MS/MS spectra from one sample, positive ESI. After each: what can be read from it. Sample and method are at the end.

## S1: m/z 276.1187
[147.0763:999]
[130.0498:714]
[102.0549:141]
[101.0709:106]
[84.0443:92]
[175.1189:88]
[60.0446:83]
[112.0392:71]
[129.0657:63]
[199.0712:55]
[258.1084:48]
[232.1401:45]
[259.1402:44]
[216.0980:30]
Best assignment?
The ion is C10H18N3O6+. Likely class: Carboxylic acids and derivatives. Estimated probability 1.00. tR 2.7 min.
Peak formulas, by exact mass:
- 60.0446 = C2H6NO+
- 84.0443 = C4H6NO+
- 101.0709 = C4H9N2O+
- 102.0549 = C4H8NO2+
- 112.0392 = C5H6NO2+
- 129.0657 = C5H9N2O2+
- 130.0498 = C5H8NO3+
- 147.0763 = C5H11N2O3+
- 199.0712 = C8H11N2O4+
- 258.1084 = C10H16N3O5+

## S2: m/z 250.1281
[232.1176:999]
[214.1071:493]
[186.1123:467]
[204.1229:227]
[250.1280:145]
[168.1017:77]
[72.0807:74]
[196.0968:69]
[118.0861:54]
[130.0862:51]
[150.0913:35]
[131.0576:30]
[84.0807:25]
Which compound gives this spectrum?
Ion C10H20NO6+, likely [M+H]+ of C10H19NO6; structure open. Estimated probability 0.98. tR 2.7 min.
Ranked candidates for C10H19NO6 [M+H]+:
- CC(C)C(NCC1(O)OCC(O)C1O)C(=O)O (in silico): 0.14
- CC(C)C(NCC(=O)C(O)C(O)CO)C(=O)O: 0.13
- O=C(O)CCCCNCC1(O)OCC(O)C1O: 0.04
- not listed: 0.69
Peak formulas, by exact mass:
- 72.0807 = C4H10N+
- 118.0861 = C5H12NO2+
- 130.0862 = C6H12NO2+
- 168.1017 = C9H14NO2+
- 186.1123 = C9H16NO3+
- 196.0968 = C10H14NO3+
- 204.1229 = C9H18NO4+
- 214.1071 = C10H16NO4+
- 232.1176 = C10H18NO5+
- 250.1280 = precursor

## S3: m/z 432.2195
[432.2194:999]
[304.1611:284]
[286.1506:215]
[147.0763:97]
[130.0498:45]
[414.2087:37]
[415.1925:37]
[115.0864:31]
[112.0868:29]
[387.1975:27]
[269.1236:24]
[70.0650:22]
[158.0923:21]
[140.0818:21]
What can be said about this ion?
Ion C16H30N7O7+, likely [M+H]+ of C16H29N7O7; structure open. Estimated probability 0.99. tR 2.7 min.
Peak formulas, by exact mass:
- 70.0650 = C4H8N+
- 112.0868 = C5H10N3+
- 115.0864 = C5H11N2O+
- 130.0498 = C5H8NO3+
- 140.0818 = C6H10N3O+
- 147.0763 = C5H11N2O3+
- 158.0923 = C6H12N3O2+
- 269.1236 = C11H17N4O4+
- 286.1506 = C11H20N5O4+
- 304.1611 = C11H22N5O5+
- 387.1975 = C15H27N6O6+
- 414.2087 = C16H28N7O6+
- 415.1925 = C16H27N6O7+
- 432.2194 = precursor

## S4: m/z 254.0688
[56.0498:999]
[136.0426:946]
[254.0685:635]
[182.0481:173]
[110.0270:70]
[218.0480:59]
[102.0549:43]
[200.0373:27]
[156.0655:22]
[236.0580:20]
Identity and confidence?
Ion C8H16NO6S+, likely [M+H]+ of C8H15NO6S; structure open. Likely class: Carboxylic acids and derivatives. Estimated probability 0.94. tR 2.7 min.
Peak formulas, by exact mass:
- 56.0498 = C3H6N+
- 102.0549 = C4H8NO2+
- 110.0270 = C2H8NO2S+
- 136.0426 = C4H10NO2S+
- 182.0481 = C5H12NO4S+
- 218.0480 = C8H12NO4S+
- 254.0685 = precursor

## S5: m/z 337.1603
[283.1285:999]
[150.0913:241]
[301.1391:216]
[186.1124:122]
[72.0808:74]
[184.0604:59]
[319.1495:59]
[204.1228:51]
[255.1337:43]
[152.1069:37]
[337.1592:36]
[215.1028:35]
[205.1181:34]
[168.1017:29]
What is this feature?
Ion C13H25N2O8+, likely [M+H]+ of C13H24N2O8; structure open. Likely class: Carboxylic acids and derivatives. Estimated probability 0.98. tR 2.7 min.
Ranked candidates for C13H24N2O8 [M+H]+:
- CC(C)C(NC(=O)CNC(C=O)C(O)C(O)C(O)CO)C(=O)O (in silico): 0.07
- N(alpha)-formyl-N(epsilon)-fructosyllysine, O=CNC(CCCCNCC(=O)C(O)C(O)C(O)CO)C(=O)O: 0.03
- not listed: 0.90
Peak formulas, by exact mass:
- 72.0808 = C4H10N+
- 150.0913 = C9H12NO+
- 184.0604 = C8H10NO4+
- 186.1124 = C9H16NO3+
- 204.1228 = C9H18NO4+
- 255.1337 = C12H19N2O4+
- 283.1285 = C13H19N2O5+
- 301.1391 = C13H21N2O6+
- 319.1495 = C13H23N2O7+
- 337.1592 = precursor

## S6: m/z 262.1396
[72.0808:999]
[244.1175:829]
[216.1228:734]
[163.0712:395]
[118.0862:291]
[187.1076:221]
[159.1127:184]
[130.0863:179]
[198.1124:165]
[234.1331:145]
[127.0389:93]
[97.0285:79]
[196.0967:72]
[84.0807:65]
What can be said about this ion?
Ion C10H20N3O5+, likely [M+H]+ of C10H19N3O5; structure open. Estimated probability 0.90. tR 2.7 min.
Ranked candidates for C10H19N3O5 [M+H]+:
- Val-Ser-Gly, CC(C)C(N)C(=O)NC(CO)C(=O)NCC(=O)O: 0.16
- not listed: 0.84
Peak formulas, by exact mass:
- 72.0808 = C4H10N+
- 84.0807 = C5H10N+
- 97.0285 = C5H5O2+
- 118.0862 = C5H12NO2+
- 127.0389 = C6H7O3+
- 130.0863 = C6H12NO2+
- 159.1127 = C7H15N2O2+
- 163.0712 = C5H11N2O4+
- 187.1076 = C8H15N2O3+

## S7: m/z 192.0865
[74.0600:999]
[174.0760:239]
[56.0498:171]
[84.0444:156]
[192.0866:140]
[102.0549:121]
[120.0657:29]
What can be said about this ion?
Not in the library, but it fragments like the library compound (CC(=O)NC(C(=O)O)C(C)O) offset by +30.0106 = +CH2O. 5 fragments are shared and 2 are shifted. Likely C7H13NO5, observed as [M+H]+. The scaffold is a hypothesis. tR 2.7 min.
Peak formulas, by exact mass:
- 56.0498 = C3H6N+
- 74.0600 = C3H8NO+
- 84.0444 = C4H6NO+
- 102.0549 = C4H8NO2+
- 120.0657 = C4H10NO3+
- 174.0760 = C7H12NO4+
- 192.0866 = precursor

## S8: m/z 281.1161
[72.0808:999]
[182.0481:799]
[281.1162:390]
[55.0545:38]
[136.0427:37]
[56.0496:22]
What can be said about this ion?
Ion C10H21N2O5S+, likely [M+H]+ of C10H20N2O5S; structure open. Estimated probability 1.00. tR 2.7 min.
Ranked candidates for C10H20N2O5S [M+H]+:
- CC(C)C(N)C(=O)NC(CCS(C)(=O)=O)C(=O)O (in silico): 0.09
- 2-(2-aminopentanoylamino)-4-methylsulfonylbutanoic acid, CCCC(N)C(=O)NC(CCS(C)(=O)=O)C(=O)O: 0.06
- not listed: 0.85
Peak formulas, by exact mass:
- 72.0808 = C4H10N+
- 182.0481 = C5H12NO4S+
- 281.1162 = precursor

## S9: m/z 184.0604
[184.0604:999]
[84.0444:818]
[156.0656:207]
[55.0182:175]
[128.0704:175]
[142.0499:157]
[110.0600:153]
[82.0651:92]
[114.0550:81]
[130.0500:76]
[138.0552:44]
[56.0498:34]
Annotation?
The ion is C8H10NO4+. Possibly formed in the source. Estimated probability 0.99. tR 2.8 min.
Peak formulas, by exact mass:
- 55.0182 = C3H3O+
- 56.0498 = C3H6N+
- 82.0651 = C5H8N+
- 84.0444 = C4H6NO+
- 110.0600 = C6H8NO+
- 114.0550 = C5H8NO2+
- 128.0704 = C6H10NO2+
- 130.0500 = C5H8NO3+
- 138.0552 = C7H8NO2+
- 142.0499 = C6H8NO3+
- 156.0656 = C7H10NO3+
- 184.0604 = precursor

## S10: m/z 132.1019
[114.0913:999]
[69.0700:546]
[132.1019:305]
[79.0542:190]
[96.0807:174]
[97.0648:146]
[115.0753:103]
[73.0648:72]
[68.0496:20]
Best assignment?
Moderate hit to Aminocaproic acid, NCCCCCC(=O)O; C6H13NO2 as [M+H]+. The formula is firmer than the structure. tR 2.9 min.
Peak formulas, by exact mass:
- 69.0700 = C5H9+
- 73.0648 = C4H9O+
- 79.0542 = C6H7+
- 96.0807 = C6H10N+
- 97.0648 = C6H9O+
- 114.0913 = C6H12NO+
- 115.0753 = C6H11O2+
- 132.1019 = precursor

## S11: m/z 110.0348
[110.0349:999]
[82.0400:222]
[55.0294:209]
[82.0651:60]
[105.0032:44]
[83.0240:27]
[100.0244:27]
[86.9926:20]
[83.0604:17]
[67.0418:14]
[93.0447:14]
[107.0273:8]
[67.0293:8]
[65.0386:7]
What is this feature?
The ion is C4H4N3O+. Another ion of the same compound would help confirm this. Estimated probability 0.97. tR 2.9 min.
Peak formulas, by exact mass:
- 55.0294 = C2H3N2+
- 82.0400 = C3H4N3+
- 83.0240 = C3H3N2O+
- 110.0349 = precursor

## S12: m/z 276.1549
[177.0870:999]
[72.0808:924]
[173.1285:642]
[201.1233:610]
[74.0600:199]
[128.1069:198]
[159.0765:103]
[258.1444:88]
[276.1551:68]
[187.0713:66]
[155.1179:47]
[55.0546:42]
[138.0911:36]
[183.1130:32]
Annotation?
Ion C11H22N3O5+, likely [M+H]+ of C11H21N3O5; structure open. Likely class: Carboxylic acids and derivatives. Estimated probability 1.00. tR 2.9 min.
Ranked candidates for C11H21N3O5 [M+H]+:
- Val-Thr-Gly, CC(C)C(N)C(=O)NC(C(=O)NCC(=O)O)C(C)O: 0.44
- not listed: 0.56
Peak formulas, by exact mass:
- 55.0546 = C4H7+
- 72.0808 = C4H10N+
- 74.0600 = C3H8NO+
- 128.1069 = C7H14NO+
- 155.1179 = C8H15N2O+
- 159.0765 = C6H11N2O3+
- 173.1285 = C8H17N2O2+
- 177.0870 = C6H13N2O4+
- 187.0713 = C7H11N2O4+
- 201.1233 = C9H17N2O3+
- 258.1444 = C11H20N3O4+
- 276.1551 = precursor

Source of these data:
Organism: Homo sapiens
This injection: method: LC-MS/MS positive, data-dependent MS2 setting IE0; material: vaginal fluid
Project: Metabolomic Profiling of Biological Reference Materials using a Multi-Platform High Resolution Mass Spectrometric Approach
